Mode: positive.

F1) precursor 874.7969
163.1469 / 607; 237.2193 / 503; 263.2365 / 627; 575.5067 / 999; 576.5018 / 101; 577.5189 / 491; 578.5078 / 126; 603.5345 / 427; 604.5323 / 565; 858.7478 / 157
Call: The ion is C55H104NO6+. Class: Glycerolipids. RT = 8.0 min.
Peaks: 858.7478: C54H100NO6+ (loss of CH4); 604.5323: C38H70NO4+; 603.5345: C39H71O4+; 577.5189: C37H69O4+; 576.5018: C36H66NO4+; 575.5067: C37H67O4+; 263.2365: C18H31O+; 163.1469: C12H19+

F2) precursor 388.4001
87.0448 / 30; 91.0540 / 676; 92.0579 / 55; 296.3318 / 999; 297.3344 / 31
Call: N-Benzyldimethylstearyl ammonium, CCCCCCCCCCCCCCCCCC[N+](C)(C)Cc1ccccc1 or a close isomer (C27H50N, [M]+). Class: Benzene and substituted derivatives. RT = 7.1 min.
Chance of each structure for C27H50N [M]+: N-Benzyldimethylstearyl ammonium, CCCCCCCCCCCCCCCCCC[N+](C)(C)Cc1ccccc1, p=0.96; other, p=0.04
Peaks: 296.3318: C20H42N+ (loss of C7H8); 91.0540: C7H7+

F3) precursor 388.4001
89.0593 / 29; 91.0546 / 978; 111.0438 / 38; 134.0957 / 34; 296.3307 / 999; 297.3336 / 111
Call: N-Benzyldimethylstearyl ammonium, CCCCCCCCCCCCCCCCCC[N+](C)(C)Cc1ccccc1 or a close isomer (C27H50N, [M]+). Class: Benzene and substituted derivatives. RT = 7.3 min.
Chance of each structure for C27H50N [M]+: N-Benzyldimethylstearyl ammonium, CCCCCCCCCCCCCCCCCC[N+](C)(C)Cc1ccccc1, p=0.96; other, p=0.04
Peaks: 296.3307: C20H42N+ (loss of C7H8); 91.0546: C7H7+

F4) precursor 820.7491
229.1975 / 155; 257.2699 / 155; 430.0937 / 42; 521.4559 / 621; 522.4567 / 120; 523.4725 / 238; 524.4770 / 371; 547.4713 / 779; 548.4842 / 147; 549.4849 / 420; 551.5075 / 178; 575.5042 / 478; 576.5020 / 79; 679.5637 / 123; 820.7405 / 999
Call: Level 3: TG 48:2 | C51H94O6 | [M+NH4]+. RT = 7.8 min.
Peaks: 820.7405: C51H98NO6+ (precursor); 575.5042: C37H67O4+; 549.4849: C35H65O4+; 548.4842: C31H66NO6+; 547.4713: C35H63O4+; 523.4725: C33H63O4+; 521.4559: C33H61O4+

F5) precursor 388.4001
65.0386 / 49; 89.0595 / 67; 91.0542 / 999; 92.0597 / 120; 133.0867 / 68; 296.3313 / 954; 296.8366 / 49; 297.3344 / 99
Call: N-Benzyldimethylstearyl ammonium, CCCCCCCCCCCCCCCCCC[N+](C)(C)Cc1ccccc1 or a close isomer (C27H50N, [M]+). Class: Benzene and substituted derivatives. RT = 7.6 min.
Chance of each structure for C27H50N [M]+: N-Benzyldimethylstearyl ammonium, CCCCCCCCCCCCCCCCCC[N+](C)(C)Cc1ccccc1, p=0.96; other, p=0.04
Peaks: 296.3313: C20H42N+ (loss of C7H8); 91.0542: C7H7+; 65.0386: C5H5+

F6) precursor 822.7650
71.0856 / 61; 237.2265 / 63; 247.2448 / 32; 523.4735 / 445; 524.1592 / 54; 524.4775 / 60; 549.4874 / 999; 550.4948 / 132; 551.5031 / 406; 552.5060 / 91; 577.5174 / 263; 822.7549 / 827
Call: [M+NH4]+ of TG 48:1, C51H96O6 (rule-based lipid annotation). RT = 7.9 min.
Peaks: 822.7549: C51H100NO6+ (precursor); 577.5174: C37H69O4+; 551.5031: C35H67O4+; 549.4874: C35H65O4+; 523.4735: C33H63O4+; 71.0856: C5H11+

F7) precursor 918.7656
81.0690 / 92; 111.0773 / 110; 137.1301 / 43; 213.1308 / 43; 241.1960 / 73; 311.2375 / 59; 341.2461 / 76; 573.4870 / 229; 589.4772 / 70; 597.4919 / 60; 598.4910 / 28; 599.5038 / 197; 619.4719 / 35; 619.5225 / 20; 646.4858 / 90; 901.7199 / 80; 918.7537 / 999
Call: The ion is C59H100NO6+. Class: Glycerolipids. RT = 7.7 min.
Peaks: 918.7537: C59H100NO6+ (precursor); 646.4858: C42H64NO4+; 619.4719: C41H63O4+; 599.5038: C39H67O4+; 598.4910: C39H66O4+•; 573.4870: C37H65O4+; 341.2461: C23H33O2+; 311.2375: C22H31O+; 241.1960: C18H25+; 81.0690: C6H9+

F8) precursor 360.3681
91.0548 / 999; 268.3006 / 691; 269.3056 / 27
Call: Cetalkonium, CCCCCCCCCCCCCCCC[N+](C)(C)Cc1ccccc1 or a close isomer (C25H46N, [M]+). Class: Benzene and substituted derivatives. RT = 7.0 min.
Chance of each structure for C25H46N [M]+: Cetalkonium, CCCCCCCCCCCCCCCC[N+](C)(C)Cc1ccccc1, p=0.48; other, p=0.52
Peaks: 268.3006: C18H38N+ (loss of C7H8); 91.0548: C7H7+

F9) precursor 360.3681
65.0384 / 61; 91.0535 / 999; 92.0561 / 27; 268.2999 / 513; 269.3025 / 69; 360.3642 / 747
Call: Cetalkonium, CCCCCCCCCCCCCCCC[N+](C)(C)Cc1ccccc1 or a close isomer (C25H46N, [M]+). Class: Benzene and substituted derivatives. RT = 7.5 min.
Chance of each structure for C25H46N [M]+: Cetalkonium, CCCCCCCCCCCCCCCC[N+](C)(C)Cc1ccccc1, p=0.48; other, p=0.52
Peaks: 360.3642: C25H46N+ (precursor); 268.2999: C18H38N+ (loss of C7H8); 91.0535: C7H7+; 65.0384: C5H5+

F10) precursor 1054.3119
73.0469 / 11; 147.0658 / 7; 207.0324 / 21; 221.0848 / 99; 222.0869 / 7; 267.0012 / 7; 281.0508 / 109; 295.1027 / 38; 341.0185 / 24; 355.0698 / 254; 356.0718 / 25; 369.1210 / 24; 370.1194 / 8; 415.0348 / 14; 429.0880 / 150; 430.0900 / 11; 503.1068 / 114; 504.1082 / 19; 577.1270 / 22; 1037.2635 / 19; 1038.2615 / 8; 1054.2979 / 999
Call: No annotation. RT = 7.3 min

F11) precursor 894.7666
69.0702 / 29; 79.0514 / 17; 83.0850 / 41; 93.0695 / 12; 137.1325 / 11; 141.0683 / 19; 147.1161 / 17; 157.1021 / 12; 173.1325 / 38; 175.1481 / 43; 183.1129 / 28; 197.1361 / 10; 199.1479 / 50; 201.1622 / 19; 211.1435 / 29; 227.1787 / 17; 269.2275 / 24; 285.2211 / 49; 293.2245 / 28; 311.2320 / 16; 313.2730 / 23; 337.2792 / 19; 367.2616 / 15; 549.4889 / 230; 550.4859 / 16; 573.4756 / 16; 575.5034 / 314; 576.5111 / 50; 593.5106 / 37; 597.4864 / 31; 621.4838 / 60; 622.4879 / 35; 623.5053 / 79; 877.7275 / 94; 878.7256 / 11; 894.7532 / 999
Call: Level 3: TG 54:7 | C57H96O6 | [M+NH4]+. RT = 7.7 min.
Peaks: 894.7532: C57H100NO6+ (precursor); 877.7275: C57H97O6+ (loss of NH3); 623.5053: C41H67O4+; 621.4838: C41H65O4+; 597.4864: C39H65O4+; 593.5106: C37H69O5+; 576.5111: C40H66NO+; 575.5034: C37H67O4+; 550.4859: C34H64NO4+; 549.4889: C35H65O4+; 367.2616: C25H35O2+; 313.2730: C19H37O3+; 293.2245: C22H29+; 285.2211: C20H29O+; 269.2275: C20H29+; 227.1787: C17H23+; 201.1622: C15H21+; 199.1479: C15H19+; 175.1481: C13H19+; 173.1325: C13H17+; 147.1161: C11H15+; 83.0850: C6H11+; 69.0702: C5H9+

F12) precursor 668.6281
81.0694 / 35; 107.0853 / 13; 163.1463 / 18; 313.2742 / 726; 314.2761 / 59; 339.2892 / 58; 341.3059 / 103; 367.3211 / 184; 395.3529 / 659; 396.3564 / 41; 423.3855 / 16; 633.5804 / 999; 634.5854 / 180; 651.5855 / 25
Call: Tentative composition C41H82NO5+. RT = 7.3 min.
Peaks: 633.5804: C41H77O4+ (loss of H2O + NH3); 395.3529: C25H47O3+; 367.3211: C23H43O3+; 341.3059: C21H41O3+; 339.2892: C21H39O3+; 313.2742: C19H37O3+

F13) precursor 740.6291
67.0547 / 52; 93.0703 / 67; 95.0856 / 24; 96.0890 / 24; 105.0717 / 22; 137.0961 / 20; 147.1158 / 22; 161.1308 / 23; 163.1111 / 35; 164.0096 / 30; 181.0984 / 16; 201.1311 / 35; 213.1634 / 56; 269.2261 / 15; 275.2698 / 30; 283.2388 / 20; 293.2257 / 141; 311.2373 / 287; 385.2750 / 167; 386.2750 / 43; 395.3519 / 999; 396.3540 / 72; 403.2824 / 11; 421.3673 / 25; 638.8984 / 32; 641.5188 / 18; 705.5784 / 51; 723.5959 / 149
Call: C47H82NO5+; most likely C47H78O5 as [M+NH4]+. No structure assigned. Class: Glycerolipids. RT = 7.1 min.
Peaks: 723.5959: C47H79O5+ (loss of NH3); 705.5784: C47H77O4+ (loss of H2O + NH3); 395.3519: C25H47O3+; 385.2750: C25H37O3+; 311.2373: C22H31O+; 293.2257: C22H29+; 213.1634: C16H21+; 93.0703: C7H9+; 67.0547: C5H7+

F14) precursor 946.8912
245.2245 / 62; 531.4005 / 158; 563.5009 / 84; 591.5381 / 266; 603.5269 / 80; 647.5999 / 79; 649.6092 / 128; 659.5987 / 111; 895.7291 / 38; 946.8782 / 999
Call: Level 3: TG 57:2 | C60H112O6 | [M+NH4]+. RT = 8.2 min.
Peaks: 946.8782: C60H116NO6+ (precursor); 659.5987: C43H79O4+; 649.6092: C42H81O4+; 647.5999: C42H79O4+; 563.5009: C36H67O4+; 245.2245: C18H29+

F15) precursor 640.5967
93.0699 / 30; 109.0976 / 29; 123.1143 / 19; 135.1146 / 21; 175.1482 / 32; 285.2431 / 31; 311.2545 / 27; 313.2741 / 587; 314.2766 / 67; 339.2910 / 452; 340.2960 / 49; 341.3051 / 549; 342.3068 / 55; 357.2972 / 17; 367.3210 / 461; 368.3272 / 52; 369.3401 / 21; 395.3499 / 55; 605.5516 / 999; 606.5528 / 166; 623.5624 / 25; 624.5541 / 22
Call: The ion is C39H78NO5+. Class: Glycerolipids. RT = 7.2 min.
Peaks: 605.5516: C39H73O4+ (loss of H2O + NH3); 395.3499: C25H47O3+; 367.3210: C23H43O3+; 341.3051: C21H41O3+; 313.2741: C19H37O3+

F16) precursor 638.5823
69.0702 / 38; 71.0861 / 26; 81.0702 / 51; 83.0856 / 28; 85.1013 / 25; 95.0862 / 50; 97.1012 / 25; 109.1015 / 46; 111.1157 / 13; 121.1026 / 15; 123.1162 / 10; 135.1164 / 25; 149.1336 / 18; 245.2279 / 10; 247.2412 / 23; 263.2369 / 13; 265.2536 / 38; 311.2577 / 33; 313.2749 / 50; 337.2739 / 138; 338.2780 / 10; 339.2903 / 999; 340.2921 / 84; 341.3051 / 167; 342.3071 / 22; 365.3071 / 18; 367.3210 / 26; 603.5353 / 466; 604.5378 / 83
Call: Tentative composition C39H76NO5+. RT = 6.9 min.
Peaks: 603.5353: C39H71O4+ (loss of H2O + NH3); 341.3051: C21H41O3+; 339.2903: C21H39O3+; 337.2739: C21H37O3+; 313.2749: C19H37O3+; 109.1015: C8H13+; 95.0862: C7H11+; 81.0702: C6H9+

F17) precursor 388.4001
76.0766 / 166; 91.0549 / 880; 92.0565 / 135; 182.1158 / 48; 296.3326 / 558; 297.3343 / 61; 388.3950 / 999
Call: N-Benzyldimethylstearyl ammonium, CCCCCCCCCCCCCCCCCC[N+](C)(C)Cc1ccccc1 or a close isomer (C27H50N, [M]+). Class: Benzene and substituted derivatives. RT = 7.9 min.
Chance of each structure for C27H50N [M]+: N-Benzyldimethylstearyl ammonium, CCCCCCCCCCCCCCCCCC[N+](C)(C)Cc1ccccc1, p=0.95; other, p=0.05
Peaks: 388.3950: C27H50N+ (precursor); 296.3326: C20H42N+ (loss of C7H8); 91.0549: C7H7+

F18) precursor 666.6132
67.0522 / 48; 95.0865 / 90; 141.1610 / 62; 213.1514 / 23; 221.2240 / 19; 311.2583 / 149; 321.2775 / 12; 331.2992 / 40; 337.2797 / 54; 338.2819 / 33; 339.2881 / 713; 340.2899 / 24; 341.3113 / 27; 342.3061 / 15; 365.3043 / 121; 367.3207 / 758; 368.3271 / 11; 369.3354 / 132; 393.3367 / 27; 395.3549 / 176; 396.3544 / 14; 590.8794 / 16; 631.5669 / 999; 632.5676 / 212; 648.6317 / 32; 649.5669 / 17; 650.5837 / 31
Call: C41H80NO5+; most likely C41H76O5 as [M+NH4]+. No structure assigned. Class: Glycerolipids. RT = 7.2 min.
Peaks: 631.5669: C41H75O4+ (loss of H2O + NH3); 369.3354: C23H45O3+; 367.3207: C23H43O3+; 365.3043: C23H41O3+; 339.2881: C21H39O3+; 331.2992: C23H39O+; 311.2583: C19H35O3+; 95.0865: C7H11+

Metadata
Instrument: 6560 Q-TOF LC/MS
Study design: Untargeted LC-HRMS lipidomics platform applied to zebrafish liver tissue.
Run type: pooled QC
Study: Lipidomics of zebrafish liver tissues
